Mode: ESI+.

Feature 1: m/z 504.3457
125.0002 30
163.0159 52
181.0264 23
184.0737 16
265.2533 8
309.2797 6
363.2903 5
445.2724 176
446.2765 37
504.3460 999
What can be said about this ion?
Ion formula C26H51NO6P+; adduct and structure open. Class: Glycerophospholipids. (p = 0.98). Retention time: 1187 s.
Peaks:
- m/z 125.0002 C2H6O4P+
- m/z 163.0159 C5H8O4P+
- m/z 181.0264 C5H10O5P+
- m/z 184.0737 C5H15NO4P+
- m/z 265.2533 C18H33O+
- m/z 445.2724 C23H42O6P+ loss of C3H9N
- m/z 504.3460 precursor

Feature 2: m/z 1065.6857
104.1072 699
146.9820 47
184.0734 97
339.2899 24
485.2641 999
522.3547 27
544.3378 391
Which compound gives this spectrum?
Ion formula C52H104N2NaO14P2+; adduct and structure open. Class: Glycerophospholipids. (p = 0.99). Retention time: 1194 s.
Peaks:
- m/z 104.1072 C5H14NO+
- m/z 146.9820 C2H5NaO4P+

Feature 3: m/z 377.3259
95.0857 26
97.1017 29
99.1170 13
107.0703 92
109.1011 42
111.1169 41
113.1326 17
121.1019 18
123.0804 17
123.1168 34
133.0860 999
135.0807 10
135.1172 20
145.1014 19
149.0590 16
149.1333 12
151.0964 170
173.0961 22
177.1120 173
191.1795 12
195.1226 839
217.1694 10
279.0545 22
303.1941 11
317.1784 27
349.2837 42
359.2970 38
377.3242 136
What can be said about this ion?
Likely formula C21H44O5 ([M+H]+, ion C21H45O5+). Class: Organooxygen compounds. (p = 0.97). Retention time: 1200 s.
Peaks:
- m/z 107.0703 C4H11O3+
- m/z 109.1011 C8H13+
- m/z 111.1169 C8H15+
- m/z 151.0964 C6H15O4+
- m/z 195.1226 C8H19O5+
- m/z 377.3242 precursor
Ranked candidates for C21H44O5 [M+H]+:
- 2-[2-[2-(2-tridecoxyethoxy)ethoxy]ethoxy]ethanol, CCCCCCCCCCCCCOCCOCCOCCOCCO: 30%
- 2-[2-[2-[2-(11-methyldodecoxy)ethoxy]ethoxy]ethoxy]ethanol, CC(C)CCCCCCCCCCOCCOCCOCCOCCO: 6%
- none of these: 64%

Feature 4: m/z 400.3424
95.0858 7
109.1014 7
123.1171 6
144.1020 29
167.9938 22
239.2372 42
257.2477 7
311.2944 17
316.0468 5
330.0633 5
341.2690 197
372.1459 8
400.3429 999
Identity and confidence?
Ion formula C23H46NO4+; adduct and structure open. Class: Fatty Acyls. (p = 1.00). Retention time: 1211 s.
Peaks:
- m/z 144.1020 C7H14NO2+
- m/z 239.2372 C16H31O+
- m/z 311.2944 C20H39O2+ loss of C3H7NO2
- m/z 341.2690 C20H37O4+ loss of C3H9N
- m/z 400.3429 precursor

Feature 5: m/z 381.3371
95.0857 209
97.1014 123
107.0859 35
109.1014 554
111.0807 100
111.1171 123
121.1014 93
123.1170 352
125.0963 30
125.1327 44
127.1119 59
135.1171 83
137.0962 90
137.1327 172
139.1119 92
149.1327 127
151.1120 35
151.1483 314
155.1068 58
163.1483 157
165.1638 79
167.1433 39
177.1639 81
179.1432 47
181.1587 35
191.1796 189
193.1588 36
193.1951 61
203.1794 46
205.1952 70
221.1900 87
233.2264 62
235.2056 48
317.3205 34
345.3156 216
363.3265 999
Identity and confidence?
Level 3: related to FA 22:1, with +C2H2O (+42.0106 Da). 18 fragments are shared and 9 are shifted. Ion C24H45O3+, neutral C24H44O3. The scaffold is a hypothesis. Retention time: 1214 s.
Peaks:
- m/z 95.0857 C7H11+
- m/z 97.1014 C7H13+
- m/z 107.0859 C8H11+
- m/z 109.1014 C8H13+
- m/z 111.0807 C7H11O+
- m/z 111.1171 C8H15+
- m/z 121.1014 C9H13+
- m/z 123.1170 C9H15+
- m/z 125.0963 C8H13O+
- m/z 125.1327 C9H17+
- m/z 127.1119 C8H15O+
- m/z 135.1171 C10H15+
- m/z 137.0962 C9H13O+
- m/z 137.1327 C10H17+
- m/z 139.1119 C9H15O+
- m/z 149.1327 C11H17+
- m/z 151.1120 C10H15O+
- m/z 151.1483 C11H19+
- m/z 155.1068 C9H15O2+
- m/z 163.1483 C12H19+
- m/z 165.1638 C12H21+
- m/z 167.1433 C11H19O+
- m/z 177.1639 C13H21+
- m/z 179.1432 C12H19O+
- m/z 191.1796 C14H23+
- m/z 193.1588 C13H21O+
- m/z 205.1952 C15H25+
- m/z 221.1900 C15H25O+
- m/z 233.2264 C17H29+
- m/z 345.3156 C24H41O+ loss of 2 H2O
- m/z 363.3265 C24H43O2+ loss of H2O

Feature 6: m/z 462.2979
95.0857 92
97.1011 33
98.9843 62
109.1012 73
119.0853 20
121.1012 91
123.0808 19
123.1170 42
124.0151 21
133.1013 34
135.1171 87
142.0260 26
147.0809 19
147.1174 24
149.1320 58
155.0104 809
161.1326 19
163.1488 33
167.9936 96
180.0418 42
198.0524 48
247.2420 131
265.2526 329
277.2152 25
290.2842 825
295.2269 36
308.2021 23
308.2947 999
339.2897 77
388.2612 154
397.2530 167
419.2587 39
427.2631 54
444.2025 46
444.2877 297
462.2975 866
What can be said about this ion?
Level 4: C23H44NO6P | [M+H]+. Retention time: 1224 s.
Peaks:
- m/z 95.0857 C7H11+
- m/z 98.9843 H4O4P+
- m/z 109.1012 C8H13+
- m/z 121.1012 C9H13+
- m/z 123.1170 C9H15+
- m/z 135.1171 C10H15+
- m/z 149.1320 C11H17+
- m/z 155.0104 C3H8O5P+
- m/z 180.0418 C5H11NO4P+
- m/z 198.0524 C5H13NO5P+
- m/z 247.2420 C18H31+
- m/z 265.2526 C18H33O+
- m/z 290.2842 C20H36N+
- m/z 308.2947 C20H38NO+
- m/z 339.2897 C21H39O3+
- m/z 388.2612 C20H39NO4P+ loss of C3H6O2
- m/z 397.2530 C22H38O4P+ loss of CH7NO2
- m/z 427.2631 C23H40O5P+ loss of H2O + NH3
- m/z 444.2877 C23H43NO5P+ loss of H2O
- m/z 462.2975 precursor

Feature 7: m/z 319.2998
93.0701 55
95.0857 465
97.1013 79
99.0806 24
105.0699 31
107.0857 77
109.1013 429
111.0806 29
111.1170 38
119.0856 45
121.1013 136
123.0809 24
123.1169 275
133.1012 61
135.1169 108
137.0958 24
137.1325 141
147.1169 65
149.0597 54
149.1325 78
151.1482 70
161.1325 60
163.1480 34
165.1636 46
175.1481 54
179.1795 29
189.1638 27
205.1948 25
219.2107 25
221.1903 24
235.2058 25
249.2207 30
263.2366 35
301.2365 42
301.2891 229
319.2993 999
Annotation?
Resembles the [M+H-H2O]+ spectrum of FA 18:2 (m/z 263.2369); the precursor differs by +C4H8. 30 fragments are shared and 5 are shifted. That gives C22H39O+. Likely change: C4H8 more (longer chain). Retention time: 1225 s.
Peaks:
- m/z 93.0701 C7H9+
- m/z 95.0857 C7H11+
- m/z 97.1013 C7H13+
- m/z 99.0806 C6H11O+
- m/z 105.0699 C8H9+
- m/z 107.0857 C8H11+
- m/z 109.1013 C8H13+
- m/z 111.0806 C7H11O+
- m/z 111.1170 C8H15+
- m/z 119.0856 C9H11+
- m/z 121.1013 C9H13+
- m/z 123.0809 C8H11O+
- m/z 123.1169 C9H15+
- m/z 133.1012 C10H13+
- m/z 135.1169 C10H15+
- m/z 137.0958 C9H13O+
- m/z 137.1325 C10H17+
- m/z 147.1169 C11H15+
- m/z 149.1325 C11H17+
- m/z 151.1482 C11H19+
- m/z 161.1325 C12H17+
- m/z 163.1480 C12H19+
- m/z 165.1636 C12H21+
- m/z 175.1481 C13H19+
- m/z 179.1795 C13H23+
- m/z 189.1638 C14H21+
- m/z 205.1948 C15H25+
- m/z 219.2107 C16H27+
- m/z 263.2366 C18H31O+ loss of C4H8
- m/z 301.2891 C22H37+ loss of H2O
- m/z 319.2993 precursor

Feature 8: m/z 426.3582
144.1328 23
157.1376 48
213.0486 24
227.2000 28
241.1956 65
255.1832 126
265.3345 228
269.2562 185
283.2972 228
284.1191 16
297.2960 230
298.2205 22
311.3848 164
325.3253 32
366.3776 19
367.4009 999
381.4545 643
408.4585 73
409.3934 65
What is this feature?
Unassigned. Retention time: 1229 s.

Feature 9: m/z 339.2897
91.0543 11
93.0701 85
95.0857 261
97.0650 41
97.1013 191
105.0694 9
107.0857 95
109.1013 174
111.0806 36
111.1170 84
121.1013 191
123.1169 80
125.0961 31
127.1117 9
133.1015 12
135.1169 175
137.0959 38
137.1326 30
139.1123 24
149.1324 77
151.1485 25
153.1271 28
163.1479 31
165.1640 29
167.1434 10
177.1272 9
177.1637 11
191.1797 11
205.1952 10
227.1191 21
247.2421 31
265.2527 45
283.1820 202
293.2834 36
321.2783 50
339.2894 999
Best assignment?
Ion formula C21H39O3+; adduct and structure open. (p = 1.00). Retention time: 1229 s.
Peaks:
- m/z 91.0543 C7H7+
- m/z 93.0701 C7H9+
- m/z 95.0857 C7H11+
- m/z 97.0650 C6H9O+
- m/z 97.1013 C7H13+
- m/z 107.0857 C8H11+
- m/z 109.1013 C8H13+
- m/z 111.0806 C7H11O+
- m/z 111.1170 C8H15+
- m/z 121.1013 C9H13+
- m/z 123.1169 C9H15+
- m/z 125.0961 C8H13O+
- m/z 133.1015 C10H13+
- m/z 135.1169 C10H15+
- m/z 137.0959 C9H13O+
- m/z 137.1326 C10H17+
- m/z 139.1123 C9H15O+
- m/z 149.1324 C11H17+
- m/z 151.1485 C11H19+
- m/z 153.1271 C10H17O+
- m/z 163.1479 C12H19+
- m/z 165.1640 C12H21+
- m/z 177.1637 C13H21+
- m/z 191.1797 C14H23+
- m/z 247.2421 C18H31+ loss of C3H8O3
- m/z 265.2527 C18H33O+ loss of C3H6O2
- m/z 293.2834 C20H37O+ loss of CH2O2
- m/z 321.2783 C21H37O2+ loss of H2O
- m/z 339.2894 precursor

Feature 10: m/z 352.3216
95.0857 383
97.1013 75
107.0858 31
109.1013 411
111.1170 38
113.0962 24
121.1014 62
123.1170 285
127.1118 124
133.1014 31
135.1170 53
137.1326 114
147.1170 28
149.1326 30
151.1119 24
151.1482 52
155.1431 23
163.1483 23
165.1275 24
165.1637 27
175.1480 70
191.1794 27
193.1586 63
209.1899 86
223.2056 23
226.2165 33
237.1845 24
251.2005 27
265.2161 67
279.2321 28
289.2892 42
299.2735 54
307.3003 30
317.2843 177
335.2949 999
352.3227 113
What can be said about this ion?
Ion formula C22H42NO2+; adduct and structure open. (p = 0.99). Retention time: 1236 s.
Peaks:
- m/z 95.0857 C7H11+
- m/z 97.1013 C7H13+
- m/z 109.1013 C8H13+
- m/z 121.1014 C9H13+
- m/z 123.1170 C9H15+
- m/z 127.1118 C8H15O+
- m/z 135.1170 C10H15+
- m/z 137.1326 C10H17+
- m/z 151.1482 C11H19+
- m/z 175.1480 C13H19+
- m/z 193.1586 C13H21O+
- m/z 209.1899 C14H25O+
- m/z 265.2161 C17H29O2+ loss of C5H13N
- m/z 289.2892 C21H37+ loss of CH5NO2
- m/z 299.2735 C22H35+ loss of 2 H2O + NH3
- m/z 317.2843 C22H37O+ loss of H2O + NH3
- m/z 335.2949 C22H39O2+ loss of NH3
- m/z 352.3227 precursor

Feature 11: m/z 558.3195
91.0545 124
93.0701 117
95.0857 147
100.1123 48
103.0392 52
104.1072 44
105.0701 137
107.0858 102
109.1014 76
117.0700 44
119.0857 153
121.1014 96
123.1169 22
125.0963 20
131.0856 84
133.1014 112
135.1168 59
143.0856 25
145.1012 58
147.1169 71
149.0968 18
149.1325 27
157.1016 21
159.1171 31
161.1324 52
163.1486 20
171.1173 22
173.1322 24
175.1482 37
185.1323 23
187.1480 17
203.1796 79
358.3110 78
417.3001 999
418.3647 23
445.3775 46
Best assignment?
Ion formula C28H49NO8P+; adduct and structure open. Class: Glycerophospholipids. (p = 1.00). Retention time: 1239 s.
Peaks:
- m/z 91.0545 C7H7+
- m/z 93.0701 C7H9+
- m/z 95.0857 C7H11+
- m/z 100.1123 C6H14N+
- m/z 103.0392 C4H7O3+
- m/z 104.1072 C5H14NO+
- m/z 105.0701 C8H9+
- m/z 107.0858 C8H11+
- m/z 109.1014 C8H13+
- m/z 117.0700 C9H9+
- m/z 119.0857 C9H11+
- m/z 121.1014 C9H13+
- m/z 131.0856 C10H11+
- m/z 133.1014 C10H13+
- m/z 135.1168 C10H15+
- m/z 145.1012 C11H13+
- m/z 147.1169 C11H15+
- m/z 161.1324 C12H17+
- m/z 203.1796 C15H23+
- m/z 358.3110 C24H40NO+
- m/z 417.3001 C26H41O4+

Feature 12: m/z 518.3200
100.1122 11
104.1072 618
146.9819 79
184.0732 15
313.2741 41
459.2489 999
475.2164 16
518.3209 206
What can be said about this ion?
Lipid LPC 16:0 (C24H50NO7P, [M+Na]+); chains and positions are not fixed. (p = 0.97). Retention time: 1243 s.
Peaks:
- m/z 104.1072 C5H14NO+
- m/z 146.9819 C2H5NaO4P+
- m/z 313.2741 C19H37O3+
- m/z 459.2489 C21H41NaO7P+ loss of C3H9N
- m/z 518.3209 precursor

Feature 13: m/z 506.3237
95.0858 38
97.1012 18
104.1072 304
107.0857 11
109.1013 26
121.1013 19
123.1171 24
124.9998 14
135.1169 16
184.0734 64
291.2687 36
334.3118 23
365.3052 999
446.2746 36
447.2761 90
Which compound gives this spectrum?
Ion formula C25H49NO7P+; adduct and structure open. Class: Glycerophospholipids. (p = 1.00). Retention time: 1247 s.
Peaks:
- m/z 104.1072 C5H14NO+
- m/z 184.0734 C5H15NO4P+
- m/z 365.3052 C23H41O3+

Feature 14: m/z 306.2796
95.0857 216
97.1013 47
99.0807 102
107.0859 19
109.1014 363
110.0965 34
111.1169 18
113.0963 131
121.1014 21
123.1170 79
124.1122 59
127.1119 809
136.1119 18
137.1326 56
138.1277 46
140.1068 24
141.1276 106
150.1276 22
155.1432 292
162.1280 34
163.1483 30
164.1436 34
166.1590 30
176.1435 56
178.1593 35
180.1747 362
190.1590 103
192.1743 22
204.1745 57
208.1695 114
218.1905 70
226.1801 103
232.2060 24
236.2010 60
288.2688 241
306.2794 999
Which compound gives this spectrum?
Ion formula C20H36NO+; adduct and structure open. (p = 0.98). Retention time: 1258 s.
Peaks:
- m/z 95.0857 C7H11+
- m/z 97.1013 C7H13+
- m/z 99.0807 C6H11O+
- m/z 109.1014 C8H13+
- m/z 110.0965 C7H12N+
- m/z 113.0963 C7H13O+
- m/z 123.1170 C9H15+
- m/z 124.1122 C8H14N+
- m/z 127.1119 C8H15O+
- m/z 137.1326 C10H17+
- m/z 138.1277 C9H16N+
- m/z 141.1276 C9H17O+
- m/z 155.1432 C10H19O+
- m/z 162.1280 C11H16N+
- m/z 164.1436 C11H18N+
- m/z 176.1435 C12H18N+
- m/z 178.1593 C12H20N+
- m/z 180.1747 C12H22N+
- m/z 190.1590 C13H20N+
- m/z 204.1745 C14H22N+
- m/z 208.1695 C13H22NO+ loss of C7H14
- m/z 218.1905 C15H24N+ loss of C5H12O
- m/z 236.2010 C15H26NO+ loss of C5H10
- m/z 288.2688 C20H34N+ loss of H2O
- m/z 306.2794 precursor

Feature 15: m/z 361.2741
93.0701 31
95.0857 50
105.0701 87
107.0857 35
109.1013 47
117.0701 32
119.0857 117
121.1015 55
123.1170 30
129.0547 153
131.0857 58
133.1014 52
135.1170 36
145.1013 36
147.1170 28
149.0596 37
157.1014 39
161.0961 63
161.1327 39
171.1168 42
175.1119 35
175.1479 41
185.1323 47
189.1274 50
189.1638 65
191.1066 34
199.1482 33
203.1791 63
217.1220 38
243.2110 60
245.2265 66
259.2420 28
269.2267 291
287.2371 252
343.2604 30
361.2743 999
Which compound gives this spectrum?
Ion formula C23H37O3+; adduct and structure open. (p = 1.00). Retention time: 1290 s.
Peaks:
- m/z 93.0701 C7H9+
- m/z 95.0857 C7H11+
- m/z 105.0701 C8H9+
- m/z 107.0857 C8H11+
- m/z 109.1013 C8H13+
- m/z 117.0701 C9H9+
- m/z 119.0857 C9H11+
- m/z 121.1015 C9H13+
- m/z 123.1170 C9H15+
- m/z 129.0547 C6H9O3+
- m/z 131.0857 C10H11+
- m/z 133.1014 C10H13+
- m/z 135.1170 C10H15+
- m/z 145.1013 C11H13+
- m/z 147.1170 C11H15+
- m/z 149.0596 C9H9O2+
- m/z 157.1014 C12H13+
- m/z 161.0961 C11H13O+
- m/z 161.1327 C12H17+
- m/z 171.1168 C13H15+
- m/z 175.1119 C12H15O+
- m/z 175.1479 C13H19+
- m/z 185.1323 C14H17+
- m/z 189.1274 C13H17O+
- m/z 189.1638 C14H21+
- m/z 191.1066 C12H15O2+
- m/z 199.1482 C15H19+
- m/z 203.1791 C15H23+
- m/z 217.1220 C14H17O2+
- m/z 243.2110 C18H27+
- m/z 245.2265 C18H29+
- m/z 259.2420 C19H31+
- m/z 269.2267 C20H29+ loss of C3H8O3
- m/z 287.2371 C20H31O+ loss of C3H6O2
- m/z 361.2743 precursor

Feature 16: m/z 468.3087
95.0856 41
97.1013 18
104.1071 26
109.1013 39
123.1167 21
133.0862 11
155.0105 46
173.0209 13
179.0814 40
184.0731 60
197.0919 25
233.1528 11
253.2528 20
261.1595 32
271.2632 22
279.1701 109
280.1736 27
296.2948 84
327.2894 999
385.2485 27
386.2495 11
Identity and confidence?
Ion formula C22H47NO7P+; adduct and structure open. Class: Glycerophospholipids. (p = 1.00). Retention time: 1305 s.
Peaks:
- m/z 95.0856 C7H11+
- m/z 155.0105 C3H8O5P+
- m/z 184.0731 C5H15NO4P+
- m/z 279.1701 C13H28O4P+
- m/z 296.2948 C19H38NO+
- m/z 327.2894 C20H39O3+

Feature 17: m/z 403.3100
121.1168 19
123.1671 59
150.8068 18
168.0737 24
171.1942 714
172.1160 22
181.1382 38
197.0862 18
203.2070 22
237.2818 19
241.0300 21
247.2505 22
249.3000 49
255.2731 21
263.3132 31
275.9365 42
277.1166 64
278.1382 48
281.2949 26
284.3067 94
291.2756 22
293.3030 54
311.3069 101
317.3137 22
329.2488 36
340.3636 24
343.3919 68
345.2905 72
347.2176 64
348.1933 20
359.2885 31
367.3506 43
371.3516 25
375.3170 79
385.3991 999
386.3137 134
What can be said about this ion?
No annotation. Retention time: 1306 s.

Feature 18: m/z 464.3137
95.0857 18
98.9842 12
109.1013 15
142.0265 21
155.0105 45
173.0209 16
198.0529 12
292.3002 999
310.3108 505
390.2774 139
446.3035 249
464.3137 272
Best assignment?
Lipid LPE O-18:2 (C23H46NO6P, [M+H]+); chains and positions are not fixed. (p = 0.95). Retention time: 1324 s.
Peaks:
- m/z 155.0105 C3H8O5P+
- m/z 292.3002 C20H38N+
- m/z 310.3108 C20H40NO+
- m/z 390.2774 C20H41NO4P+ loss of C3H6O2
- m/z 446.3035 C23H45NO5P+ loss of H2O
- m/z 464.3137 precursor

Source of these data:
Sample origin: Mus musculus; MERS coronavirus
Acquired on: LTQ Orbitrap Velos
Study design: Lipidomics of lungs from hDPP4 transgenic mice infected with mouse-adapted icMERS-CoV at two doses, compared with mock-infected controls, sampled on days 2, 4 and 7. The study is part of a multi-omics compendium of host responses to viral infection.
Time: day 7
Method: lipidomics LC-MS/MS positive mode, LTQ Orbitrap Velos, HSS T3
Strain: C57BL/6J-hDPP4
Dose: 5x10^6 pfu
Material: lung
Treatment: icMERS-CoV MA1 infection, 5x10^6 pfu
Dataset: Mouse lung lipidome response to an icMERS coronavirus MM001
Keywords: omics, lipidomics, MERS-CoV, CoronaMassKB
